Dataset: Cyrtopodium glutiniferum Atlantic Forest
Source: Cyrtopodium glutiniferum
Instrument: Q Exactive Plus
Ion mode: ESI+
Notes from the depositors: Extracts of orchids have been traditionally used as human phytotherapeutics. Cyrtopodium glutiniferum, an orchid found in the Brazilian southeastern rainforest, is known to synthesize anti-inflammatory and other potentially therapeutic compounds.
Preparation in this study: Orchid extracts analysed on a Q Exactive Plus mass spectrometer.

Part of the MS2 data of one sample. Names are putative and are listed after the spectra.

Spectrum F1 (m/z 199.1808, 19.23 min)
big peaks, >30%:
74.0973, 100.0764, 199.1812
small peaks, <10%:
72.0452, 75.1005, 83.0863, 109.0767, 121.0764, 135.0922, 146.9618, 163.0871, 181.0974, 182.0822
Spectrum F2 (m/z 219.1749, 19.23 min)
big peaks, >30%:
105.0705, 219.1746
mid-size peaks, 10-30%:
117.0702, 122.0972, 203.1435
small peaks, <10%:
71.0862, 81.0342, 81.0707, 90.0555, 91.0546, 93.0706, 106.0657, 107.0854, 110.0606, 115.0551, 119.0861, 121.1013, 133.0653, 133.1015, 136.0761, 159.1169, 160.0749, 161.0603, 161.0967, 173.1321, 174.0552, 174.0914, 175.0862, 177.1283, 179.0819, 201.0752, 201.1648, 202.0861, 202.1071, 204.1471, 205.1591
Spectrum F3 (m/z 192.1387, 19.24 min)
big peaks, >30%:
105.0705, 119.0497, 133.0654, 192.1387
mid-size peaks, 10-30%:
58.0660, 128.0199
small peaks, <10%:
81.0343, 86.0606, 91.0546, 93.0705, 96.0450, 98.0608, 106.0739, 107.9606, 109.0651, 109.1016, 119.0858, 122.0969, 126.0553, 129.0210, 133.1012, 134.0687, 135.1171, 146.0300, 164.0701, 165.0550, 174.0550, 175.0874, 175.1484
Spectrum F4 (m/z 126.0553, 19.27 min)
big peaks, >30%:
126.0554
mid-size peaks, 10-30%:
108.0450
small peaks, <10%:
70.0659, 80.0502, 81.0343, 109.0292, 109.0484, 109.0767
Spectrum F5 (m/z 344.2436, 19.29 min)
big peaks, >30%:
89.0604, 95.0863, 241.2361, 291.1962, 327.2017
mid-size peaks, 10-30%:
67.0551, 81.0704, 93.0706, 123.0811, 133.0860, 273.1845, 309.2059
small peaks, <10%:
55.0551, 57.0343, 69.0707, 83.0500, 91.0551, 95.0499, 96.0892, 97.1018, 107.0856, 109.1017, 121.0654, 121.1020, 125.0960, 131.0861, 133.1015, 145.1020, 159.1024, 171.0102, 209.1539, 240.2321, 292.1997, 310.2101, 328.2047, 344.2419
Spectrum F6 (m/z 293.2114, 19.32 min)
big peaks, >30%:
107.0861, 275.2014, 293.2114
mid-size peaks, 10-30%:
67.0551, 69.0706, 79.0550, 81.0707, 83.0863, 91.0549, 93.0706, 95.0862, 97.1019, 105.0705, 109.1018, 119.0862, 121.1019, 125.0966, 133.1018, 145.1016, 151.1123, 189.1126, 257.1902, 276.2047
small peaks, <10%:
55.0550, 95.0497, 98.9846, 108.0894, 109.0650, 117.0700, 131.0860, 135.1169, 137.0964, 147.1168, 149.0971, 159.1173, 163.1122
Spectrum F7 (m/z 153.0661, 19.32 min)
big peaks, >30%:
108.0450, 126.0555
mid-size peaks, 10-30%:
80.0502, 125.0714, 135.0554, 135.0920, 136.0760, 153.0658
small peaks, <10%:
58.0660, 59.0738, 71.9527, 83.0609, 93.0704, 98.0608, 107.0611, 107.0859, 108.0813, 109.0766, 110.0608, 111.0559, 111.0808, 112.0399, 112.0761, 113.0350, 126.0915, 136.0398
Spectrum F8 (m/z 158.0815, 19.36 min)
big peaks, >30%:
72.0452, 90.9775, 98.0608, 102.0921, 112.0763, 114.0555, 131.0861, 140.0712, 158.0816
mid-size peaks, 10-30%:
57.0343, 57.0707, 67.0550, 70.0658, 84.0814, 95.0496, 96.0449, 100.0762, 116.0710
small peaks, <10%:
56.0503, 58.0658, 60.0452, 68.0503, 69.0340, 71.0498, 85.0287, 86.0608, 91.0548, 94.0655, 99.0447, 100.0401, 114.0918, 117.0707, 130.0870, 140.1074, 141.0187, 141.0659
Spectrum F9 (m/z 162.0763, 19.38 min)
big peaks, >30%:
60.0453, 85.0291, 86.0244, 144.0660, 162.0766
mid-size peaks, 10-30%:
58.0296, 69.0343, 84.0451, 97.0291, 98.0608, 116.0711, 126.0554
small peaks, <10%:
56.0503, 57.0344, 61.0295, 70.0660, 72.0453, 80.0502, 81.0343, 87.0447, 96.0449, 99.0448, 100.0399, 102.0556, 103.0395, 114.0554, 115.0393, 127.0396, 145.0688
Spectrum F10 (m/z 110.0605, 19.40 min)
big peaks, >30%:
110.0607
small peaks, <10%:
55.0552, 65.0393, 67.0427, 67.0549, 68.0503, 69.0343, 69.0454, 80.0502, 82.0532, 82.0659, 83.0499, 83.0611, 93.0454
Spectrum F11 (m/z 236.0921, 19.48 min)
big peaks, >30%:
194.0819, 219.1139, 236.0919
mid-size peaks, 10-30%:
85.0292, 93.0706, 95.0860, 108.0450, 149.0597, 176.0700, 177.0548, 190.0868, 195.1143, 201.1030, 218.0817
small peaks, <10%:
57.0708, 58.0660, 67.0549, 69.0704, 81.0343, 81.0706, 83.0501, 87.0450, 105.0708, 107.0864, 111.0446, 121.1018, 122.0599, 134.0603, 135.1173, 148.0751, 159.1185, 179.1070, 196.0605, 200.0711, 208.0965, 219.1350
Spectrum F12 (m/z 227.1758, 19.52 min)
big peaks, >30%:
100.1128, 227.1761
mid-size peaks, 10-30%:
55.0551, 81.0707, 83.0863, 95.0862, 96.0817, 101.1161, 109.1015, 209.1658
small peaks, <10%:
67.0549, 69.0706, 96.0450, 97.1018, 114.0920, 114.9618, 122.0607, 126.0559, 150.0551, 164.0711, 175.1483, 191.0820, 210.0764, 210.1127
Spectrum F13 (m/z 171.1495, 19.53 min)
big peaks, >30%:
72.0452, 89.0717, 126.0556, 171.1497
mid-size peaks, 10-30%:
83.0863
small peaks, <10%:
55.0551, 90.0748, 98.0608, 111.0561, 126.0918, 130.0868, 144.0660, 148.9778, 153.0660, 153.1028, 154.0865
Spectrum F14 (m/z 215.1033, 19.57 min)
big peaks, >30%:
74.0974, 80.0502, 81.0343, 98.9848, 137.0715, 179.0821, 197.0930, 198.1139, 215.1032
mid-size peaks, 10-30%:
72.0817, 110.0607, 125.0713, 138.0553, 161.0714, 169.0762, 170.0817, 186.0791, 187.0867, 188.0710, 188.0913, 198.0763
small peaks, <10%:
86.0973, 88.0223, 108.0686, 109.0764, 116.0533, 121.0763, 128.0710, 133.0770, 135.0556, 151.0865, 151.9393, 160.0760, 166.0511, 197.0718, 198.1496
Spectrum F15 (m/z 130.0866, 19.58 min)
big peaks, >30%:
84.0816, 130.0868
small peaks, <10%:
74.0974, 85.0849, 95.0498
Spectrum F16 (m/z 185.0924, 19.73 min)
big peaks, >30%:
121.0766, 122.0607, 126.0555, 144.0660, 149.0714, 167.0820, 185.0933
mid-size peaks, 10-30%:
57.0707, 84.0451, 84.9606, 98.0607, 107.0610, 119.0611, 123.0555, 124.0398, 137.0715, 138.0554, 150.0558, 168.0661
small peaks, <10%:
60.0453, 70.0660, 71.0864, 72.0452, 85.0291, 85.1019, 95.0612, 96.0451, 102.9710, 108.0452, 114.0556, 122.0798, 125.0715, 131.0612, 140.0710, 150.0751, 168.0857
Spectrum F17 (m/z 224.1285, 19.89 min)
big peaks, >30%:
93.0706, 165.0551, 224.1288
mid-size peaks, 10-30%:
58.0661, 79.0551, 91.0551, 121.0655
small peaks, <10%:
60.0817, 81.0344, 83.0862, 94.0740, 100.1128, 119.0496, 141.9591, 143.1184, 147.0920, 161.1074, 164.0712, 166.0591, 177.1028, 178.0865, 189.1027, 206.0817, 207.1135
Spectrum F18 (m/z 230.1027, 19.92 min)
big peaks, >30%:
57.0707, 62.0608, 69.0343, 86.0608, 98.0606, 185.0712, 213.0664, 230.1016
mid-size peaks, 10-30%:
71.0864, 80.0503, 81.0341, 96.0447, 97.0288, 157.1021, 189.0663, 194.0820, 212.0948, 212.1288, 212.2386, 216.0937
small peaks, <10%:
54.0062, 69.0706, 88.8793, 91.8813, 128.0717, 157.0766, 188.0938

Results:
F1 (199.1808): Likely formula C11H22N2O ([M+H]+, ion C11H23N2O+).
Chance of each structure for C11H22N2O [M+H]+: 3-cyclohexyl-1,1-diethylurea, CCN(CC)C(=O)NC1CCCCC1 0.17; 3-(cyclopentylmethyl)-1,1-diethylurea, CCN(CC)C(=O)NCC1CCCC1 0.05; not listed 0.78
Annotated peaks: 199.1812: C11H23N2O+ (precursor); 109.0767: C6H9N2+ loss of C5H14O; 100.0764: C5H10NO+ loss of C6H13N; 83.0863: C6H11+; 74.0973: C4H12N+; 72.0452: C3H6NO+
F2 (219.1749): The ion is C15H23O+. (p = 0.98).
Annotated peaks: 219.1746: C15H23O+ (precursor); 205.1591: C14H21O+ loss of CH2; 203.1435: C14H19O+ loss of CH4; 201.1648: C15H21+ loss of H2O; 177.1283: C12H17O+ loss of C3H6; 161.0967: C11H13O+ loss of C4H10; 159.1169: C12H15+ loss of C3H8O; 133.1015: C10H13+ loss of C5H10O; 133.0653: C9H9O+ loss of C6H14; 121.1013: C9H13+ loss of C6H10O; 119.0861: C9H11+; 117.0702: C9H9+; 115.0551: C9H7+; 107.0854: C8H11+; 105.0705: C8H9+; 93.0706: C7H9+; 91.0546: C7H7+; 81.0707: C6H9+; 81.0342: C5H5O+; 71.0862: C5H11+
F3 (192.1387): The ion is C12H18NO+. (p = 0.99).
Annotated peaks: 192.1387: C12H18NO+ (precursor); 135.1171: C10H15+ loss of C2H3NO; 133.1012: C10H13+ loss of C2H5NO; 133.0654: C9H9O+ loss of C3H9N; 122.0969: C8H12N+ loss of C4H6O; 119.0858: C9H11+ loss of C3H7NO; 119.0497: C8H7O+ loss of C4H11N; 105.0705: C8H9+ loss of C4H9NO; 98.0608: C5H8NO+ loss of C7H10; 96.0450: C5H6NO+ loss of C7H12; 93.0705: C7H9+ loss of C5H9NO; 91.0546: C7H7+; 86.0606: C4H8NO+; 58.0660: C3H8N+
F4 (126.0553): The ion is C6H8NO2+. (p = 1.00).
Annotated peaks: 126.0554: C6H8NO2+ (precursor); 109.0292: C6H5O2+ loss of NH3; 108.0450: C6H6NO+ loss of H2O; 81.0343: C5H5O+ loss of CH3NO; 80.0502: C5H6N+ loss of CH2O2
F5 (344.2436): Likely formula C18H30O5 ([M+NH4]+, ion C18H34NO5+). (p = 0.98).
Annotated peaks: 344.2419: C18H34NO5+ (precursor); 291.1962: C18H27O3+ loss of 2 H2O + NH3; 209.1539: C13H21O2+; 159.1024: C8H15O3+; 145.1020: C11H13+; 133.1015: C10H13+; 131.0861: C10H11+; 125.0960: C8H13O+; 123.0811: C8H11O+; 121.1020: C9H13+; 121.0654: C8H9O+; 109.1017: C8H13+; 107.0856: C8H11+; 97.1018: C7H13+; 95.0863: C7H11+; 95.0499: C6H7O+; 93.0706: C7H9+; 91.0551: C7H7+; 83.0500: C5H7O+; 81.0704: C6H9+; 69.0707: C5H9+; 67.0551: C5H7+; 57.0343: C3H5O+; 55.0551: C4H7+
F6 (293.2114): The ion is C18H29O3+.
Annotated peaks: 293.2114: C18H29O3+ (precursor); 275.2014: C18H27O2+ loss of H2O; 163.1122: C11H15O+; 159.1173: C12H15+; 151.1123: C10H15O+; 149.0971: C10H13O+; 147.1168: C11H15+; 145.1016: C11H13+; 137.0964: C9H13O+; 135.1169: C10H15+; 133.1018: C10H13+; 131.0860: C10H11+; 125.0966: C8H13O+; 121.1019: C9H13+; 119.0862: C9H11+; 117.0700: C9H9+; 109.1018: C8H13+; 109.0650: C7H9O+; 107.0861: C8H11+; 105.0705: C8H9+; 97.1019: C7H13+; 95.0862: C7H11+; 95.0497: C6H7O+; 93.0706: C7H9+; 91.0549: C7H7+; 83.0863: C6H11+; 81.0707: C6H9+; 79.0550: C6H7+; 69.0706: C5H9+; 67.0551: C5H7+; 55.0550: C4H7+
F7 (153.0661): The ion is C7H9N2O2+. (p = 0.99).
Annotated peaks: 153.0658: C7H9N2O2+ (precursor); 136.0398: C7H6NO2+ loss of NH3; 135.0554: C7H7N2O+ loss of H2O; 126.0555: C6H8NO2+ loss of HCN; 125.0714: C6H9N2O+ loss of CO; 109.0766: C6H9N2+ loss of CO2; 108.0450: C6H6NO+ loss of CH3NO; 107.0611: C6H7N2+ loss of CH2O2; 98.0608: C5H8NO+ loss of C2HNO; 80.0502: C5H6N+ loss of C2H3NO2
F8 (158.0815): Likely formula C7H11NO3 ([M+H]+, ion C7H12NO3+).
Annotated peaks: 158.0816: C7H12NO3+ (precursor); 140.0712: C7H10NO2+ loss of H2O; 130.0870: C6H12NO2+ loss of CO; 116.0710: C5H10NO2+ loss of C2H2O; 114.0918: C6H12NO+ loss of CO2; 114.0555: C5H8NO2+ loss of C2H4O; 112.0763: C6H10NO+ loss of CH2O2; 102.0921: C5H12NO+ loss of C2O2; 100.0762: C5H10NO+ loss of C2H2O2; 100.0401: C4H6NO2+ loss of C3H6O; 99.0447: C5H7O2+ loss of C2H5NO; 98.0608: C5H8NO+ loss of C2H4O2; 96.0449: C5H6NO+ loss of C2H6O2; 95.0496: C6H7O+ loss of CH5NO2; 94.0655: C6H8N+ loss of CH2O2 + H2O; 86.0608: C4H8NO+ loss of C3H4O2; 85.0287: C4H5O2+ loss of C3H7NO; 84.0814: C5H10N+ loss of C2H2O3; 72.0452: C3H6NO+ loss of C4H6O2; 71.0498: C4H7O+ loss of C3H5NO2; 70.0658: C4H8N+ loss of C3H4O3; 69.0340: C4H5O+ loss of C3H7NO2; 68.0503: C4H6N+ loss of C3H6O3; 67.0550: C5H7+ loss of C2H5NO3; 60.0452: C2H6NO+ loss of C5H6O2; 58.0658: C3H8N+; 57.0707: C4H9+; 57.0343: C3H5O+; 56.0503: C3H6N+
F9 (162.0763): The ion is C6H12NO4+. (p = 1.00).
Chance of each structure: 2-amino-3,4,5,6-tetrahydroxyhexanal, NC(C=O)C(O)C(O)C(O)CO as [M+H-H2O]+ 0.11; Glucosamine, NC1C(O)OC(CO)C(O)C1O as [M+H-H2O]+ 0.05; 3-amino-2,3-dideoxy-scyllo-inosose, NC1CC(=O)C(O)C(O)C1O as [M+H]+ 0.03; not listed 0.81
Annotated peaks: 162.0766: C6H12NO4+ (precursor); 144.0660: C6H10NO3+ loss of H2O; 127.0396: C6H7O3+ loss of H2O + NH3; 126.0554: C6H8NO2+ loss of 2 H2O; 116.0711: C5H10NO2+ loss of CH2O2; 114.0554: C5H8NO2+ loss of CH4O2; 103.0395: C4H7O3+ loss of C2H5NO; 99.0448: C5H7O2+ loss of CH5NO2; 98.0608: C5H8NO+ loss of CH2O2 + H2O; 97.0291: C5H5O2+ loss of CH7NO2; 96.0449: C5H6NO+ loss of CH6O3; 86.0244: C3H4NO2+ loss of C3H8O2; 85.0291: C4H5O2+ loss of C2H7NO2; 84.0451: C4H6NO+ loss of C2H6O3; 81.0343: C5H5O+ loss of CH7NO3; 80.0502: C5H6N+ loss of CH6O4; 72.0453: C3H6NO+ loss of C3H6O3; 70.0660: C4H8N+ loss of C2H4O4; 69.0343: C4H5O+ loss of C2H7NO3; 61.0295: C2H5O2+; 60.0453: C2H6NO+; 58.0296: C2H4NO+; 57.0344: C3H5O+; 56.0503: C3H6N+
F10 (110.0605): The ion is C6H8NO+.
Annotated peaks: 110.0607: C6H8NO+ (precursor); 83.0499: C5H7O+ loss of HCN; 82.0659: C5H8N+ loss of CO; 80.0502: C5H6N+ loss of CH2O; 69.0343: C4H5O+ loss of C2H3N; 68.0503: C4H6N+ loss of C2H2O; 67.0549: C5H7+ loss of HNCO; 65.0393: C5H5+ loss of CH3NO; 55.0552: C4H7+ loss of C2HNO
F11 (236.0921): The ion is C12H14NO4+.
Annotated peaks: 236.0919: C12H14NO4+ (precursor); 218.0817: C12H12NO3+ loss of H2O; 200.0711: C12H10NO2+ loss of 2 H2O; 196.0605: C9H10NO4+ loss of C3H4; 194.0819: C10H12NO3+ loss of C2H2O; 190.0868: C11H12NO2+ loss of CH2O2; 177.0548: C10H9O3+ loss of C2H5NO; 149.0597: C9H9O2+ loss of C3H5NO2; 134.0603: C8H8NO+; 122.0599: C7H8NO+; 121.1018: C9H13+; 111.0446: C6H7O2+; 108.0450: C6H6NO+; 107.0864: C8H11+; 105.0708: C8H9+; 95.0860: C7H11+; 93.0706: C7H9+; 87.0450: C4H7O2+; 85.0292: C4H5O2+; 83.0501: C5H7O+; 81.0706: C6H9+; 81.0343: C5H5O+; 69.0704: C5H9+; 67.0549: C5H7+; 58.0660: C3H8N+; 57.0708: C4H9+
F12 (227.1758): Ion formula probably C12H23N2O2+.
Annotated peaks: 227.1761: C12H23N2O2+ (precursor); 209.1658: C12H21N2O+ loss of H2O; 126.0559: C6H8NO2+; 114.0920: C6H12NO+; 109.1015: C8H13+; 100.1128: C6H14N+; 97.1018: C7H13+; 96.0817: C6H10N+; 96.0450: C5H6NO+; 95.0862: C7H11+; 83.0863: C6H11+; 81.0707: C6H9+; 69.0706: C5H9+; 67.0549: C5H7+; 55.0551: C4H7+
F13 (171.1495): Likely formula C9H18N2O ([M+H]+, ion C9H19N2O+).
Chance of each structure for C9H18N2O [M+H]+: 3-Cyclohexyl-1,1-dimethylurea, CN(C)C(=O)NC1CCCCC1 0.20; not listed 0.80
Annotated peaks: 171.1497: C9H19N2O+ (precursor); 126.0918: C7H12NO+ loss of C2H7N; 98.0608: C5H8NO+ loss of C4H11N; 89.0717: C3H9N2O+ loss of C6H10; 83.0863: C6H11+ loss of C3H8N2O; 72.0452: C3H6NO+ loss of C6H13N; 55.0551: C4H7+
F14 (215.1033): Likely formula C9H14N2O4 ([M+H]+, ion C9H15N2O4+).
Chance of each structure for C9H14N2O4 [M+H]+: 1-(5-methylpyrazin-2-yl)butane-1,2,3,4-tetrol, Cc1cnc(C(O)C(O)C(O)CO)cn1 0.07; 1-(6-methylpyrazin-2-yl)butane-1,2,3,4-tetrol, Cc1cncc(C(O)C(O)C(O)CO)n1 0.07; not listed 0.86
Annotated peaks: 215.1032: C9H15N2O4+ (precursor); 198.0763: C9H12NO4+ loss of NH3; 197.0930: C9H13N2O3+ loss of H2O; 179.0821: C9H11N2O2+ loss of 2 H2O; 170.0817: C8H12NO3+ loss of CH3NO; 166.0511: C8H8NO3+ loss of CH7NO; 161.0714: C9H9N2O+ loss of 3 H2O; 151.0865: C8H11N2O+ loss of CH2O2 + H2O; 138.0553: C7H8NO2+ loss of C2H7NO2; 137.0715: C7H9N2O+ loss of C2H6O3; 135.0556: C7H7N2O+ loss of C2H8O3; 133.0770: C8H9N2+ loss of CH6O4; 128.0710: C6H10NO2+ loss of C3H5NO2; 125.0713: C6H9N2O+ loss of C3H6O3; 121.0763: C7H9N2+ loss of C2H6O4; 110.0607: C6H8NO+; 109.0764: C6H9N2+; 86.0973: C5H12N+; 81.0343: C5H5O+; 80.0502: C5H6N+; 74.0974: C4H12N+; 72.0817: C4H10N+
F15 (130.0866): Likely formula C6H11NO2 ([M+H]+, ion C6H12NO2+). (p = 0.91).
Annotated peaks: 130.0868: C6H12NO2+ (precursor); 84.0816: C5H10N+ loss of CH2O2
F16 (185.0924): The ion is C8H13N2O3+. (p = 0.99).
Annotated peaks: 185.0933: C8H13N2O3+ (precursor); 168.0661: C8H10NO3+ loss of NH3; 167.0820: C8H11N2O2+ loss of H2O; 150.0558: C8H8NO2+ loss of H2O + NH3; 149.0714: C8H9N2O+ loss of 2 H2O; 144.0660: C6H10NO3+ loss of C2H3N; 140.0710: C7H10NO2+ loss of CH3NO; 138.0554: C7H8NO2+ loss of CH5NO; 137.0715: C7H9N2O+ loss of CH4O2; 131.0612: C8H7N2+ loss of 3 H2O; 126.0555: C6H8NO2+ loss of C2H5NO; 125.0715: C6H9N2O+ loss of C2H4O2; 124.0398: C6H6NO2+ loss of C2H7NO; 123.0555: C6H7N2O+ loss of C2H6O2; 122.0607: C7H8NO+ loss of CH5NO2; 121.0766: C7H9N2+ loss of CH2O2 + H2O; 119.0611: C7H7N2+ loss of CH6O3; 114.0556: C5H8NO2+ loss of C3H5NO; 108.0452: C6H6NO+ loss of C2H7NO2; 107.0610: C6H7N2+ loss of C2H6O3; 98.0607: C5H8NO+ loss of C3H5NO2; 96.0451: C5H6NO+ loss of C3H7NO2; 95.0612: C5H7N2+ loss of C3H6O3; 85.1019: C6H13+ loss of C2N2O3; 85.0291: C4H5O2+; 84.0451: C4H6NO+; 72.0452: C3H6NO+; 71.0864: C5H11+; 70.0660: C4H8N+; 60.0453: C2H6NO+; 57.0707: C4H9+
F17 (224.1285): The ion is C12H18NO3+. (p = 1.00).
Chance of each structure for C12H18NO3 [M]+: tyrosine betaine, C[N+](C)(C)C(Cc1ccc(O)cc1)C(=O)O 0.10; C[N+](C)(C)CC(OC(=O)O)c1ccccc1 (in silico) 0.05; not listed 0.85
Annotated peaks: 224.1288: C12H18NO3+ (precursor); 178.0865: C10H12NO2+ loss of C2H6O; 165.0551: C9H9O3+ loss of C3H9N; 164.0712: C9H10NO2+ loss of C3H8O; 121.0655: C8H9O+; 119.0496: C8H7O+; 100.1128: C6H14N+; 93.0706: C7H9+; 91.0551: C7H7+; 83.0862: C6H11+; 81.0344: C5H5O+; 79.0551: C6H7+; 60.0817: C3H10N+; 58.0661: C3H8N+
F18 (230.1027): The ion is C10H16NO5+. (p = 0.99).
Annotated peaks: 230.1016: C10H16NO5+ (precursor); 194.0820: C10H12NO3+ loss of 2 H2O; 128.0717: C6H10NO2+; 98.0606: C5H8NO+; 97.0288: C5H5O2+; 96.0447: C5H6NO+; 86.0608: C4H8NO+; 81.0341: C5H5O+; 80.0503: C5H6N+; 71.0864: C5H11+; 69.0706: C5H9+; 69.0343: C4H5O+; 62.0608: C2H8NO+; 57.0707: C4H9+
